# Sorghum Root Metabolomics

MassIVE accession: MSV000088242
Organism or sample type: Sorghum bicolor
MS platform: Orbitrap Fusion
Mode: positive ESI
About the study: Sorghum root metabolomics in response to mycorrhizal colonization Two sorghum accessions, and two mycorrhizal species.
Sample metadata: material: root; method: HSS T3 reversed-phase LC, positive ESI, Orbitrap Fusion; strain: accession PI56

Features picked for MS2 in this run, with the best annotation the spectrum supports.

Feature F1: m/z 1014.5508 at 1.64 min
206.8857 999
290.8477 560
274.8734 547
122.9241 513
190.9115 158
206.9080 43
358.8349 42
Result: No annotation.

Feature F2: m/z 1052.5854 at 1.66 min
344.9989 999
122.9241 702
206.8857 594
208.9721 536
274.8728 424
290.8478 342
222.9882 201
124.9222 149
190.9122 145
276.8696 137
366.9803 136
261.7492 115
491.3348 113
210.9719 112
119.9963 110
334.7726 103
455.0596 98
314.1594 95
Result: No annotation.

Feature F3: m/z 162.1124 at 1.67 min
103.0386 999 C4H7O3+
85.0281 711 C4H5O2+
102.0910 560 C5H12NO+
162.1124 400 C7H16NO3+ precursor
Result: The ion is C7H16NO3+. Confidence 1.00.

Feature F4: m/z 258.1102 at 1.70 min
104.1066 999 C5H14NO+
124.9995 492 C2H6O4P+
184.0732 386 C5H15NO4P+
86.0960 221 C5H12N+
Result: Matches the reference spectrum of Glycero-3-phosphocholine. Formula C8H21NO6P, ion [M]+, structure C[N+](C)(C)CCOP(=O)(O)OCC(O)CO.

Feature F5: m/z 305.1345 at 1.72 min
186.0759 999 C8H12NO4+ from *C(CCN1CCC1C(=O)O)C(=O)O
114.0545 591 C5H8NO2+ from *CN1CCC1C(=O)O
142.0859 239 C7H12NO2+
158.0810 163 C7H12NO3+
204.0865 153 C8H14NO5+ from *CCC(NCCC(O)C(=O)O)C(=O)O
146.0809 69 C6H12NO3+
160.0965 69 C7H14NO3+
86.0596 61 C4H8NO+
169.0969 57 C8H13N2O2+
140.0702 46 C7H10NO2+
130.0495 41 C5H8NO3+
Result: C12H20N2O7, seen as [M+H]+. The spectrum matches Deoxymugineic acid (DMA), O=C(O)C(O)CCNC(CCN1CCC1C(=O)O)C(=O)O (MSI level 2).

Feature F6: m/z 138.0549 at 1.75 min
138.0546 999 C7H8NO2+ precursor
110.0595 547 C6H8NO+
94.0647 456 C6H8N+
96.0439 317 C5H6NO+
92.0490 59 C6H6N+
93.0568 39
Result: The ion is C7H8NO2+. Confidence 1.00.

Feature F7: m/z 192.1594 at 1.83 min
98.0960 999 C6H12N+
174.1485 294 C9H20NO2+
156.1380 179 C9H18NO+
116.1065 158 C6H14NO+
81.0695 81 C6H9+
96.0804 65 C6H10N+
114.0910 52 C6H12NO+
85.0280 42
Result: C9H21NO3, [M+H]+: Triisopropanolamine or an isomer (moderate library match). CC(O)CN(CC(C)O)CC(C)O

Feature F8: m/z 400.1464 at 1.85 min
136.0617 999 C5H6N5+
268.1040 820 C10H14N5O4+
250.0935 104 C10H12N5O3+
232.0828 100 C10H10N5O2+
178.0722 69 C7H8N5O+
208.0829 46 C8H10N5O2+
Result: Likely formula C15H21N5O8 ([M+H]+, ion C15H22N5O8+). Confidence 0.99.
Chance of each structure for C15H21N5O8 [M+H]+: OCC1OC(Nc2ncnc3c2ncn3C2OC(CO)C(O)C2O)C(O)C1O, p=0.08 | Nc1ncnc2c1ncn2C1OC(COC2OC(CO)C(O)C2O)C(O)C1O, p=0.04 | something else, p=0.88

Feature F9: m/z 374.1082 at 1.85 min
198.0758 999 C9H12NO4+
124.0389 839 C6H6NO2+
180.0652 176 C9H10NO3+
106.0282 159 C6H4NO+
141.0178 157 C6H5O4+
85.0280 57 C4H5O2+
113.0228 42 C5H5O3+
199.1436 40
Result: The ion is C15H20NO10+. Confidence 1.00.

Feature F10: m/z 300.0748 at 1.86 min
124.0752 999 C7H10NO+
90.0544 704 C3H8NO2+
142.0858 525 C7H12NO2+
184.0967 503
202.1072 406 C9H16NO4+
116.0337 384 C4H6NO3+
98.0231 334 C4H4NO2+
86.0959 317 C5H12N+
95.0486 223 C6H7O+
160.0965 135 C7H14NO3+
85.0643 107 C5H9O+
166.0860 104
199.0712 103
113.0592 87 C6H9O2+
112.0752 86 C6H10NO+
220.1179 81 C9H18NO5+
156.1016 66 C8H14NO2+
130.0857 61 C6H12NO2+
Result: Likely formula C9H17NO8S ([M+H]+, ion C9H18NO8S+). Class: Carboxylic acids and derivatives. Confidence 0.99.
Chance of each structure for C9H17NO8S [M+H]+: CC(C)(COS(=O)(=O)O)C(O)C(=O)NCCC(=O)O (in silico), p=0.14 | CC(C)(CO)C(OS(=O)(=O)O)C(=O)NCCC(=O)O (in silico), p=0.04 | CC(C)(CO)C(O)C(=O)NCCC(=O)OS(=O)(=O)O, p=0.03 | something else, p=0.79

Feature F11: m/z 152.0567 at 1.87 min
152.0567 999 C5H6N5O+ precursor
110.0346 702 C4H4N3O+
135.0301 503 C5H3N4O+
128.0453 493
134.0460 117 C5H4N5+
109.0507 98 C4H5N4+
108.0806 74
107.0349 57
82.0396 43
136.0138 38
107.0488 29
Result: C5H5N5O, seen as [M+H]+. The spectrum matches guanine, N=c1nc(O)c2nc[nH]c2[nH]1 (MSI level 2).

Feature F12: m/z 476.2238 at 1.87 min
213.1233 999 C10H17N2O3+
171.1128 603 C8H15N2O2+
199.1078 400 C9H15N2O3+
228.0866 367 C10H14NO5+
209.0269 136
314.1711 127
169.0971 102 C8H13N2O2+
116.0705 97 C5H10NO2+
197.0923 63 C9H13N2O3+
155.0813 54 C7H11N2O2+
253.1186 51
165.0542 51 C9H9O3+
296.1621 48
127.0863 45 C6H11N2O+
Result: Likely formula C20H33N3O10 ([M+H]+, ion C20H34N3O10+). Confidence 0.97.
Chance of each structure for C20H33N3O10 [M+H]+: CC(OC1OC(CO)C(O)C(O)C1O)C(N)C(=O)N1CCCC1C(=O)N1CCCC1C(=O)O (in silico), p=0.16 | something else, p=0.84

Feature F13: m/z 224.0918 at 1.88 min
123.0437 999 C7H7O2+
162.0548 462 C9H8NO2+
95.0487 122 C6H7O+
144.0441 77 C9H6NO+
147.0438 59 C9H7O2+
134.0594 45 C8H8NO+
Result: Likely formula C11H13NO4 ([M+H]+, ion C11H14NO4+). Confidence 0.91.

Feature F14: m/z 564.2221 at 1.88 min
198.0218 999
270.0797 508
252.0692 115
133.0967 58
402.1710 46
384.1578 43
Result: Unassigned.

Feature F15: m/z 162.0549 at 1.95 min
144.0442 999 C9H6NO+
162.0549 579 C9H8NO2+ precursor
134.0598 386 C8H8NO+
116.0491 328 C8H6N+
107.0488 174 C7H7O+
106.0648 170 C7H8N+
89.0382 98 C7H5+
Result: The ion is C9H8NO2+. Confidence 1.00.

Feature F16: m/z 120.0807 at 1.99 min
103.0537 999 C8H7+
95.0487 350
120.0803 225 C8H10N+ precursor
91.0538 170 C7H7+
105.0442 92
93.0694 77 C7H9+
Result: The ion is C8H10N+. Confidence 1.00.

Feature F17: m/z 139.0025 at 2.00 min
111.0072 999 C5H3O3+
95.0487 199
111.0436 133
121.0283 65
121.0389 54
119.0391 44
Result: The ion is C6H3O4+. Confidence 0.98.

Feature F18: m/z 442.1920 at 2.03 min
131.0699 999 C6H11O3+
113.0593 162 C6H9O2+
85.0280 148 C4H5O2+
145.0491 126 C6H9O4+
127.0385 79 C6H7O3+
97.0280 55 C5H5O2+
Result: Likely formula C17H28O12 ([M+NH4]+, ion C17H32NO12+). Confidence 0.98.

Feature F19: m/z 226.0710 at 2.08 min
136.0755 999 C8H10NO+
152.0704 931 C8H10NO2+
180.0654 649 C9H10NO3+
182.0811 297 C9H12NO3+
154.0862 187 C8H12NO2+
108.0805 182 C7H10N+
140.0704 158 C7H10NO2+
139.0024 147
110.0598 139 C6H8NO+
134.0598 125 C8H8NO+
122.0597 114 C7H8NO+
162.0548 110 C9H8NO2+
111.0075 86 C5H3O3+
208.0603 61 C10H10NO4+
Result: The ion is C10H12NO5+. Confidence 1.00.

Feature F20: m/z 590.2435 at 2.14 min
120.0805 999 C8H10N+
166.0862 997 C9H12NO2+
131.0701 104 C6H11O3+
Result: The ion is C26H40NO14+. Class: Carboxylic acids and derivatives. Confidence 0.99.

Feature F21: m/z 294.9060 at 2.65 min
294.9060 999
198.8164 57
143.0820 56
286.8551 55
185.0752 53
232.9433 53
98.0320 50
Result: No annotation.

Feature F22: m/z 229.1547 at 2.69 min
142.0859 999 C7H12NO2+
229.1547 926 C11H21N2O3+ precursor
114.0545 102 C5H8NO2+
124.0753 95 C7H10NO+
114.0909 42 C6H12NO+
170.0809 42 C8H12NO3+
Result: The ion is C11H21N2O3+. Confidence 0.99.
Chance of each structure: Tmap, CC(C(=O)N1CCCC1C(=O)[O-])[N+](C)(C)C as [M]+, p=0.56 | C[N+](C)(C)CCC(=O)N1CCCC1C(=O)O as [M]+ (in silico), p=0.03 | something else, p=0.41

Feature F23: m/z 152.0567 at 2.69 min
152.0567 999 C5H6N5O+ precursor
110.0346 696 C4H4N3O+
135.0300 685 C5H3N4O+
128.0453 444
134.0460 102 C5H4N5+
109.0506 85 C4H5N4+
107.0349 76
82.0396 54
108.0803 35
136.0143 29
Result: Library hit: guanine; C5H5N5O; [M+H]+; N=c1nc(O)c2nc[nH]c2[nH]1. Isomers are not excluded.

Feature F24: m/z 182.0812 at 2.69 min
123.0436 999 C7H7O2+
119.0487 979 C8H7O+
136.0754 923 C8H10NO+ tyrosine immonium
91.0538 841 C7H7+ benzyl/tropylium
95.0487 484 C6H7O+ from *c1ccc(O)cc1
147.0437 120 C9H7O2+
118.0647 52 C8H8N+
107.0487 51
109.0644 43
103.0538 43 C8H7+
Result: Level 2: Tyrosine | C9H11NO3 | [M+H]+ | C(N)(Cc1ccc(O)cc1)C(=O)O

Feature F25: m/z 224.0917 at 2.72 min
123.0435 999 C7H7O2+
93.0694 149 C7H9+
95.0487 138 C6H7O+
147.0435 67 C9H7O2+
165.0544 63 C9H9O3+
162.0546 58 C9H8NO2+
121.0643 53 C8H9O+
91.0538 46 C7H7+
119.0487 44 C8H7O+
Result: The ion is C11H14NO4+. Confidence 1.00.

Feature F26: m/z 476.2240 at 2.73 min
213.1230 999 C10H17N2O3+
171.1123 571 C8H15N2O2+
199.1072 452 C9H15N2O3+
314.1712 188 C16H26O6+•
116.0699 158 C5H10NO2+
169.0967 83 C8H13N2O2+
155.0815 81 C7H11N2O2+
253.1196 78
136.0607 56 C4H10NO4+
Result: Likely formula C20H33N3O10 ([M+H]+, ion C20H34N3O10+). Confidence 0.99.
Chance of each structure for C20H33N3O10 [M+H]+: CC(OC1OC(CO)C(O)C(O)C1O)C(N)C(=O)N1CCCC1C(=O)N1CCCC1C(=O)O (in silico), p=0.16 | something else, p=0.84

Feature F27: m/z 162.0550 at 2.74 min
144.0442 999 C9H6NO+
162.0549 519 C9H8NO2+ precursor
134.0598 364 C8H8NO+
116.0491 302 C8H6N+
107.0488 182 C7H7O+
106.0648 170 C7H8N+
89.0382 99 C7H5+
Result: Likely formula C9H7NO2 ([M+H]+, ion C9H8NO2+). Confidence 0.94.
Chance of each structure for C9H7NO2 [M+H]+: 2,4-Quinolinediol, Oc1cc(O)c2ccccc2n1, p=0.10 | 2,8-Quinolinediol, O=c1ccc2cccc(O)c2[nH]1, p=0.06 | quinoline-2,6-diol, Oc1ccc2nc(O)ccc2c1, p=0.04 | 7-hydroxy-1H-quinolin-2-one, O=c1ccc2ccc(O)cc2[nH]1, p=0.04 | something else, p=0.76

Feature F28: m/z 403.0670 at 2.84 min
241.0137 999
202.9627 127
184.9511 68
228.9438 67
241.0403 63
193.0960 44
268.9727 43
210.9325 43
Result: No annotation.

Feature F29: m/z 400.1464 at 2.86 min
136.0612 999 C5H6N5+
268.1039 778 C10H14N5O4+
250.0932 123 C10H12N5O3+
232.0826 107 C10H10N5O2+
178.0719 67 C7H8N5O+
208.0824 52 C8H10N5O2+
Result: Likely formula C15H21N5O8 ([M+H]+, ion C15H22N5O8+). Confidence 0.99.
Chance of each structure for C15H21N5O8 [M+H]+: OCC1OC(Nc2ncnc3c2ncn3C2OC(CO)C(O)C2O)C(O)C1O, p=0.15 | Nc1ncnc2c1ncn2C1OC(COC2OC(CO)C(O)C2O)C(O)C1O, p=0.04 | something else, p=0.81
